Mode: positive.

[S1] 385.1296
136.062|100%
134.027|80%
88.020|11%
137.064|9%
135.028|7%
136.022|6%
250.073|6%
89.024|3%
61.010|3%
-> Putatively S-adenosylhomocysteine (C14H20N6O5S, [M+H]+): Nc1ncnc2c1ncn2C1OC(CSCCC(N)C(=O)O)C(O)C1O. Compound class: 5-deoxyribonucleosides. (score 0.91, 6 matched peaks). tR 3.1 min.
Peak formulas, by exact mass: m/z 136.062 C5H6N5+ protonated adenine; m/z 134.027 C4H8NO2S+ (*SCCC(N)C(=O)O); m/z 61.010 C2H5S+

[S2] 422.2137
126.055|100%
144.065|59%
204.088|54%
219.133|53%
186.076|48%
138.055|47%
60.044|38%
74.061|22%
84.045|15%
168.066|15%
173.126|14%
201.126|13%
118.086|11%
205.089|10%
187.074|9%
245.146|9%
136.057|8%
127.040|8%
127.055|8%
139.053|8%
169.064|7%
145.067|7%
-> C17H32N3O9+; most likely C17H31N3O9 as [M+H]+. No structure assigned. Likely class: Organooxygen compounds. tR 3.7 min.
Structure candidates for C17H31N3O9 [M+H]+, most likely first: CC(=O)NC1C(OC(C)C(N)C(=O)NC(C(=O)O)C(C)C)OC(CO)C(O)C1O (in silico), p=17%; not listed, p=83%
Peak formulas, by exact mass: m/z 219.133 C9H19N2O4+; m/z 204.088 C11H12N2O2+•; m/z 186.076 C8H12NO4+; m/z 169.064 C12H9O+; m/z 168.066 C8H10NO3+; m/z 144.065 C6H10NO3+; m/z 138.055 C7H8NO2+; m/z 126.055 C6H8NO2+; m/z 118.086 C5H12NO2+; m/z 60.044 C2H6NO+

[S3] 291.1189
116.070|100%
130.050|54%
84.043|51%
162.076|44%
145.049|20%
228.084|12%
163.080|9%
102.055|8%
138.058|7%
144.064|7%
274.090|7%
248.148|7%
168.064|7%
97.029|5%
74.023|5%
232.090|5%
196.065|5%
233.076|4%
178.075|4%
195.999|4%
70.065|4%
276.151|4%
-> C11H19N2O7+; most likely C11H18N2O7 as [M+H]+. No structure assigned. Likely class: Carboxylic acids and derivatives. tR 3.7 min.
Structure candidates for C11H18N2O7 [M+H]+, most likely first: COC(=O)CCC(NC(=O)CCC(N)C(=O)O)C(=O)O (in silico), p=22%; not listed, p=78%
Peak formulas, by exact mass: m/z 274.090 C11H16NO7+ (loss of NH3); m/z 233.076 C8H13N2O6+ (loss of C3H6O); m/z 168.064 C8H10NO3+; m/z 162.076 C6H12NO4+; m/z 145.049 C6H9O4+; m/z 144.064 C6H10NO3+; m/z 130.050 C5H8NO3+; m/z 116.070 C5H10NO2+; m/z 102.055 C4H8NO2+; m/z 97.029 C5H5O2+; m/z 84.043 C4H6NO+; m/z 70.065 C4H8N+

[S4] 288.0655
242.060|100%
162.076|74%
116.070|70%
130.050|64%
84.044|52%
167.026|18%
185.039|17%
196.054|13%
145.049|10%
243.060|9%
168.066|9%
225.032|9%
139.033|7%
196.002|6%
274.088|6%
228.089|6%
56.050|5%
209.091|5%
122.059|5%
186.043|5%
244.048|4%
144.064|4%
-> C10H14N3O5S+; most likely C10H13N3O5S as [M+H]+. No structure assigned. Likely class: Carboxylic acids and derivatives. tR 3.8 min.
Structure candidates for C10H13N3O5S [M+H]+, most likely first: 2-(1,3-thiazol-2-ylcarbamoylamino)hexanedioic acid, O=C(O)CCCC(NC(=O)Nc1nccs1)C(=O)O, p=7%; COC(=O)CCC(NC(=O)Nc1nccs1)C(=O)O, p=5%; not listed, p=88%
Peak formulas, by exact mass: m/z 242.060 C9H12N3O3S+ (loss of CH2O2); m/z 225.032 C9H9N2O3S+ (loss of CH5NO2); m/z 209.091 C10H13N2O3+ (loss of HNO2S); m/z 196.054 C8H10N3OS+ (loss of C2H4O4); m/z 196.002 C3H6N3O5S+ (loss of C7H8); m/z 168.066 C8H10NO3+; m/z 167.026 C7H7N2OS+; m/z 162.076 C6H12NO4+; m/z 145.049 C6H9O4+; m/z 130.050 C5H8NO3+; m/z 122.059 C7H8NO+; m/z 116.070 C5H10NO2+; m/z 84.044 C4H6NO+; m/z 56.050 C3H6N+

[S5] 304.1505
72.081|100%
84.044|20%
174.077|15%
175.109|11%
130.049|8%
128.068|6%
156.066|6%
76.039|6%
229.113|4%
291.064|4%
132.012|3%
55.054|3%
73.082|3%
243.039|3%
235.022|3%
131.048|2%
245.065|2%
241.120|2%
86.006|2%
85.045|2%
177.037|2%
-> C12H22N3O6+; most likely C12H21N3O6 as [M+H]+. No structure assigned. tR 4.3 min.
Structure candidates for C12H21N3O6 [M+H]+, most likely first: gamma-Glu-Val-Gly, CC(C)C(NC(=O)CCC(N)C(=O)O)C(=O)NCC(=O)O, p=11%; not listed, p=89%
Peak formulas, by exact mass: m/z 174.077 C7H12NO4+; m/z 156.066 C7H10NO3+; m/z 130.049 C5H8NO3+; m/z 84.044 C4H6NO+; m/z 76.039 C2H6NO2+; m/z 72.081 C4H10N+

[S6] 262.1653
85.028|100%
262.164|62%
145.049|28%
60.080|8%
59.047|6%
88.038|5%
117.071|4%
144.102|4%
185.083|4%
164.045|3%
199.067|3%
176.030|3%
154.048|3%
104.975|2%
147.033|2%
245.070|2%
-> Fragments are those of a acylcarnitine. Mass fits CAR 5:0;O, C12H23NO5, as [M+H]+. Only the carbons, unsaturation and extra oxygens of the chain are known. tR 4.6 min.
Peak formulas, by exact mass: m/z 262.164 C12H24NO5+ (precursor); m/z 145.049 C6H9O4+; m/z 85.028 C4H5O2+; m/z 60.080 C3H10N+

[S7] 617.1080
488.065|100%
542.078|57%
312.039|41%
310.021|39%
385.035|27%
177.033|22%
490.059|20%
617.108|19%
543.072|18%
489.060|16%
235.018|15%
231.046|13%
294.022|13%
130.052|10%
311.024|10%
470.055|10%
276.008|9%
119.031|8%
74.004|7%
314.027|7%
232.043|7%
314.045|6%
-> No annotation. tR 4.8 min.

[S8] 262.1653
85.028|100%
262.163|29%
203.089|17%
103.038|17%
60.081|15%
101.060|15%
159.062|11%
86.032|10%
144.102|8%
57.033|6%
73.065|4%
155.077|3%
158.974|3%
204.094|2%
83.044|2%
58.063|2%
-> [M+H]+ of CAR 5:0;O, C12H23NO5 (rule-based lipid annotation). The places of the oxygens and of any double bond are not determined. tR 5.1 min.
Peak formulas, by exact mass: m/z 262.163 C12H24NO5+ (precursor); m/z 144.102 C7H14NO2+; m/z 103.038 C4H7O3+; m/z 101.060 C5H9O2+; m/z 85.028 C4H5O2+; m/z 73.065 C4H9O+; m/z 60.081 C3H10N+; m/z 57.033 C3H5O+

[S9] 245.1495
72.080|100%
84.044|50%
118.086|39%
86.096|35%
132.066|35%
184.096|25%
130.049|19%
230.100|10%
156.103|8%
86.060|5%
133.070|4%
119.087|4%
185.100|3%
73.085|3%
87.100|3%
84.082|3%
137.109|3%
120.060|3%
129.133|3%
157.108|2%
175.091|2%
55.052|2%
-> C11H21N2O4+; most likely C11H20N2O4 as [M+H]+. No structure assigned. Likely class: Carboxylic acids and derivatives. tR 5.6 min.
Structure candidates for C11H20N2O4 [M+H]+, most likely first: CC(C)CC(N)C(=O)N1CC(O)CC1C(=O)O, p=31%; isoleucyl-hydroxyproline, CCC(C)C(N)C(=O)N1CC(O)CC1C(=O)O, p=19%; not listed, p=50%
Peak formulas, by exact mass: m/z 184.096 C9H14NO3+ (loss of C2H7NO); m/z 132.066 C5H10NO3+; m/z 130.049 C5H8NO3+; m/z 118.086 C5H12NO2+; m/z 86.096 C5H12N+; m/z 86.060 C4H8NO+; m/z 84.044 C4H6NO+; m/z 72.080 C4H10N+

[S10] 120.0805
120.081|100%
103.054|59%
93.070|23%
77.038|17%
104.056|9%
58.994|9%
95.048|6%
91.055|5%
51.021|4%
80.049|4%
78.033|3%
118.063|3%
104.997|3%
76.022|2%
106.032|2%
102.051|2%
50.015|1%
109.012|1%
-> Ion formula C8H10N+; adduct and structure open. May be an in-source fragment. tR 5.6 min.
Peak formulas, by exact mass: m/z 120.081 C8H10N+ (precursor); m/z 103.054 C8H7+ (loss of NH3); m/z 93.070 C7H9+ (loss of HCN); m/z 80.049 C5H6N+ (loss of C3H4); m/z 78.033 C5H4N+ (loss of C3H6); m/z 77.038 C6H5+ (loss of C2H5N)

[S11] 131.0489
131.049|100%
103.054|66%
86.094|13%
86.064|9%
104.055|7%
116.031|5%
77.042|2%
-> Ion formula C9H7O+; adduct and structure open. tR 5.6 min.
Structure candidates for C9H8O2 [M+H-H2O]+, most likely first: Cinnamic acid, O=C(O)C=Cc1ccccc1, p=30%; not listed, p=70%
Peak formulas, by exact mass: m/z 131.049 C9H7O+ (precursor); m/z 103.054 C8H7+ (loss of CO)

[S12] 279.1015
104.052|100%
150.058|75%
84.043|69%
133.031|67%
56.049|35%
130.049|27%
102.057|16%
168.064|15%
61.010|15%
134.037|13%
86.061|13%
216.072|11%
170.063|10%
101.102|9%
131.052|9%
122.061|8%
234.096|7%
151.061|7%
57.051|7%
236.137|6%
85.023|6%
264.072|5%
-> C10H18N2O5S, seen as [M+H]+. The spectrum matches gamma-Glutamylmethionine, CSCCC(N=C(O)CCC(N)C(=O)O)C(=O)O (MSI level 2). Compound class: Organic acids and derivatives / Carboxylic acids and derivatives. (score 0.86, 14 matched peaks). tR 5.6 min.
Peak formulas, by exact mass: m/z 170.063 C8H12NOS+; m/z 150.058 C5H12NO2S+; m/z 133.031 C5H9O2S+ (*C(CCSC)C(=O)O); m/z 122.061 C7H8NO+; m/z 104.052 C4H10NS+; m/z 86.061 C4H8NO+; m/z 84.043 C4H6NO+; m/z 61.010 C2H5S+; m/z 56.049 C3H6N+

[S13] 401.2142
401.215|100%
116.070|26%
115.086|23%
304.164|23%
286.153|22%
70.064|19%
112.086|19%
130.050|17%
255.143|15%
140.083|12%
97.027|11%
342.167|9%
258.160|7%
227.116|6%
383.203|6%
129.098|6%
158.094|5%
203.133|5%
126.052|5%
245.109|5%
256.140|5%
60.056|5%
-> C16H29N6O6+; most likely C16H28N6O6 as [M+H]+. No structure assigned. Likely class: Polypeptides. tR 6.0 min.
Peak formulas, by exact mass: m/z 401.215 C16H29N6O6+ (precursor); m/z 383.203 C16H27N6O5+ (loss of H2O); m/z 342.167 C15H24N3O6+ (loss of CH5N3); m/z 258.160 C15H20N3O+; m/z 256.140 C10H18N5O3+; m/z 227.116 C11H17NO4+•; m/z 130.050 C5H8NO3+; m/z 116.070 C5H10NO2+; m/z 115.086 C5H11N2O+; m/z 112.086 C5H10N3+

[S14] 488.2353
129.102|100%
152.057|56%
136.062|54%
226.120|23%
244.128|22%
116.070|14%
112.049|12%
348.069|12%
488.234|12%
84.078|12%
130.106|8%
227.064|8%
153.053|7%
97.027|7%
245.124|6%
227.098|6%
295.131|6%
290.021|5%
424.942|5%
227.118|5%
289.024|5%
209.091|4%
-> C20H34N5O9+; most likely C20H33N5O9 as [M+H]+. No structure assigned. Likely class: Polypeptides. tR 6.1 min.
Structure candidates for C20H33N5O9 [M+H]+, most likely first: Ac-SDKP, CC(=O)NC(CO)C(=O)NC(CC(=O)O)C(=O)NC(CCCCN)C(=O)N1CCCC1C(=O)O, p=50%; NCCCCC(NC(=O)C(CC(=O)O)NC(=O)C(N)CCC(=O)O)C(=O)N1CCCC1C(=O)O (in silico), p=6%; not listed, p=44%
Peak formulas, by exact mass: m/z 488.234 C20H34N5O9+ (precursor); m/z 245.124 C9H17N4O4+; m/z 244.128 C10H18N3O4+; m/z 227.118 C14H15N2O+; m/z 227.098 C5H15N4O6+; m/z 152.057 C5H6N5O+; m/z 136.062 C5H6N5+; m/z 129.102 C6H13N2O+; m/z 116.070 C5H10NO2+

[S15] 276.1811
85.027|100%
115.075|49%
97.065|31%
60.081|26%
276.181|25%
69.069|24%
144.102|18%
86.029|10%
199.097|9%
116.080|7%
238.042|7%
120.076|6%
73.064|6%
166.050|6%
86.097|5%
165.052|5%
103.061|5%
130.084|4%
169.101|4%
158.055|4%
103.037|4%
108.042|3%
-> acylcarnitine; CAR 6:0;O; C13H25NO5; [M+H]+. Only the carbons, unsaturation and extra oxygens of the chain are known. tR 6.4 min.
Peak formulas, by exact mass: m/z 276.181 C13H26NO5+ (precursor); m/z 199.097 C10H15O4+ (loss of C3H11NO); m/z 144.102 C7H14NO2+; m/z 115.075 C6H11O2+; m/z 97.065 C6H9O+; m/z 86.097 C5H12N+; m/z 85.027 C4H5O2+; m/z 73.064 C4H9O+; m/z 69.069 C5H9+; m/z 60.081 C3H10N+

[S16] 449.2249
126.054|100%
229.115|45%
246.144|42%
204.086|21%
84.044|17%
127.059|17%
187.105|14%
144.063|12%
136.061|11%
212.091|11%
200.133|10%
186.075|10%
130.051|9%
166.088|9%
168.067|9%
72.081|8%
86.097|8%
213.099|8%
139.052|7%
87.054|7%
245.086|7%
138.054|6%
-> C18H33N4O9+; most likely C18H32N4O9 as [M+H]+. No structure assigned. tR 6.4 min.
Structure candidates for C18H32N4O9 [M+H]+, most likely first: CC(=O)NC1C(NC(=O)CC(N)C(=O)NC(CC(C)C)C(=O)O)OC(CO)C(O)C1O (in silico), p=10%; CCC(C)C(NC(=O)C(N)CC(=O)NC1OC(CO)C(O)C(O)C1NC(C)=O)C(=O)O (in silico), p=3%; not listed, p=87%
Peak formulas, by exact mass: m/z 246.144 C10H20N3O4+; m/z 229.115 C5H17N4O6+; m/z 213.099 C8H13N4O3+; m/z 212.091 C10H14NO4+; m/z 204.086 C8H14NO5+; m/z 186.075 C8H12NO4+; m/z 138.054 C7H8NO2+; m/z 136.061 C4H10NO4+; m/z 126.054 C6H8NO2+; m/z 86.097 C5H12N+; m/z 84.044 C4H6NO+; m/z 72.081 C4H10N+

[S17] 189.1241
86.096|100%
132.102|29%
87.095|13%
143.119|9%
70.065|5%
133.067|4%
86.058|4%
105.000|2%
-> C8H17N2O3+; most likely C8H16N2O3 as [M+H]+. No structure assigned. Likely class: Carboxylic acids and derivatives. tR 6.4 min.
Structure candidates for C8H16N2O3 [M+H]+, most likely first: Gly-Ile, CCC(C)C(NC(=O)CN)C(=O)O, p=15%; Gly-Leu, CC(C)CC(NC(=O)CN)C(=O)O, p=12%; not listed, p=73%
Peak formulas, by exact mass: m/z 132.102 C6H14NO2+ (loss of C2H3NO); m/z 86.096 C5H12N+; m/z 70.065 C4H8N+

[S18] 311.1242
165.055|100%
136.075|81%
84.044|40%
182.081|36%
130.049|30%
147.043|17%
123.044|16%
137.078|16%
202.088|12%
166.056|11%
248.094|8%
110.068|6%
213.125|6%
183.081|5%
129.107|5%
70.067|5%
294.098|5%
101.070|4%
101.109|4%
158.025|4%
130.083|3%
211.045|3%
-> Level 3: C14H18N2O6 | [M+H]+ | Glutamyltyrosine or isomer | NC(CCC(=O)NC(Cc1ccc(O)cc1)C(=O)O)C(=O)O. Compound class: Organic acids and derivatives / Carboxylic acids and derivatives. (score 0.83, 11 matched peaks). tR 6.4 min.
Peak formulas, by exact mass: m/z 294.098 C14H16NO6+ (loss of NH3); m/z 182.081 C9H12NO3+; m/z 165.055 C9H9O3+; m/z 136.075 C8H10NO+; m/z 130.049 C5H8NO3+; m/z 123.044 C7H7O2+; m/z 84.044 C4H6NO+

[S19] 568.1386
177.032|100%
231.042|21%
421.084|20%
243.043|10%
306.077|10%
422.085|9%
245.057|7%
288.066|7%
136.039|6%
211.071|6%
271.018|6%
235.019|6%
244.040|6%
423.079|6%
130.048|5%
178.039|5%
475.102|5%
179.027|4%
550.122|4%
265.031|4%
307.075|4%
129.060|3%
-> Not annotated. tR 6.4 min.

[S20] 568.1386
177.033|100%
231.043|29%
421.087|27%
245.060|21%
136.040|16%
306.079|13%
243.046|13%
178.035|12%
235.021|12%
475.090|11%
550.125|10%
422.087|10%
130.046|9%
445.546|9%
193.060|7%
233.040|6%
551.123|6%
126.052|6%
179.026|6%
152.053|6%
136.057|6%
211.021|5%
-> Formula only (level 4): C25H19F2N7O7, [M+H]+. tR 6.4 min.
Peak formulas, by exact mass: m/z 550.125 C25H18F2N7O6+ (loss of H2O); m/z 179.026 C5H5F2N2O3+; m/z 136.057 C5H8F2NO+

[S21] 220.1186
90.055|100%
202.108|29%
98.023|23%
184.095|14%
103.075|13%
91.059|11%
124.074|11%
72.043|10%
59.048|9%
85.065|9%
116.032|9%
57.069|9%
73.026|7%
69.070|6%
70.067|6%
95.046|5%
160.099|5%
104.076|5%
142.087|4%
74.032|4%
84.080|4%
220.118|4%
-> Ion formula C9H18NO5+; adduct and structure open. This ion alone may not settle the call. tR 6.5 min.
Peak formulas, by exact mass: m/z 220.118 C9H18NO5+ (precursor); m/z 142.087 C7H12NO2+ (loss of C2H6O3); m/z 103.075 C5H11O2+; m/z 98.023 C4H4NO2+; m/z 90.055 C3H8NO2+; m/z 85.065 C5H9O+; m/z 69.070 C5H9+; m/z 57.069 C4H9+

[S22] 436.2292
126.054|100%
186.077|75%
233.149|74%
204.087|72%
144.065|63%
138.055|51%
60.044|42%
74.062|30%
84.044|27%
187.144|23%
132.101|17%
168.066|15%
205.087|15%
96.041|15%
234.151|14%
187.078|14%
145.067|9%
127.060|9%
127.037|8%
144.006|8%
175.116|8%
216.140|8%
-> C18H34N3O9+; most likely C18H33N3O9 as [M+H]+. No structure assigned. Likely class: Organooxygen compounds. tR 6.6 min.
Structure candidates for C18H33N3O9 [M+H]+, most likely first: CC(=O)NC1C(OC(C)C(N)C(=O)NC(CC(C)C)C(=O)O)OC(CO)C(O)C1O (in silico), p=10%; CCC(C)C(NC(=O)C(N)C(C)OC1OC(CO)C(O)C(O)C1NC(C)=O)C(=O)O (in silico), p=6%; not listed, p=84%
Peak formulas, by exact mass: m/z 233.149 C10H21N2O4+; m/z 205.087 C12H13O3+; m/z 204.087 C8H14NO5+; m/z 187.144 C9H19N2O2+; m/z 144.065 C6H10NO3+; m/z 138.055 C7H8NO2+; m/z 126.054 C6H8NO2+; m/z 84.044 C4H6NO+; m/z 60.044 C2H6NO+

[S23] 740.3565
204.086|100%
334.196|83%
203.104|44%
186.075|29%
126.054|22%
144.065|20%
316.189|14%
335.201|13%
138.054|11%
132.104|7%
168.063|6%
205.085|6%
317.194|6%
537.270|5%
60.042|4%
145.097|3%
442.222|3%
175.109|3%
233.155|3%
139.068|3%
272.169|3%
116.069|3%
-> Unassigned. tR 6.7 min.

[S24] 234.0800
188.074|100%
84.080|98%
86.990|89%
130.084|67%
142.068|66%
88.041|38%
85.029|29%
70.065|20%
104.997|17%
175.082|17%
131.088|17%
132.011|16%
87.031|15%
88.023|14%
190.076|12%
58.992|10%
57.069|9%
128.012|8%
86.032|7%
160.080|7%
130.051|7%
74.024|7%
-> C9H16NO4S+; most likely C9H15NO4S as [M+H]+. No structure assigned. Likely class: Carboxylic acids and derivatives. tR 6.7 min.
Structure candidates for C9H15NO4S [M+H]+, most likely first: CC(C)CC1(C(=O)O)NC(C(=O)O)CS1 (in silico), p=16%; not listed, p=84%
Peak formulas, by exact mass: m/z 188.074 C8H14NO2S+ (loss of CH2O2); m/z 142.068 C7H12NS+ (loss of C2H4O4); m/z 132.011 C4H6NO2S+; m/z 86.990 C3H3OS+; m/z 85.029 C4H5O2+; m/z 84.080 C5H10N+; m/z 74.024 C2H4NO2+; m/z 70.065 C4H8N+; m/z 57.069 C4H9+

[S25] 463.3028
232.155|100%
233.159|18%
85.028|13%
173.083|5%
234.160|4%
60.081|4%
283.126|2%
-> Ion formula C22H43N2O8+; adduct and structure open. tR 6.8 min.
Peak formulas, by exact mass: m/z 232.155 C11H22NO4+; m/z 85.028 C4H5O2+

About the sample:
Source: Homo sapiens
Instrument: 6545 Q-TOF LC/MS
Run details: material: lung cancer cell lysate; strain: A549
Dataset: Metabolomics Workbench ST001610 - GNPS Control (DMSO 0.1%; v/v) and 10 uM DRB18 treated A549 lung cancer cells in vitro for 48 hours
Keywords: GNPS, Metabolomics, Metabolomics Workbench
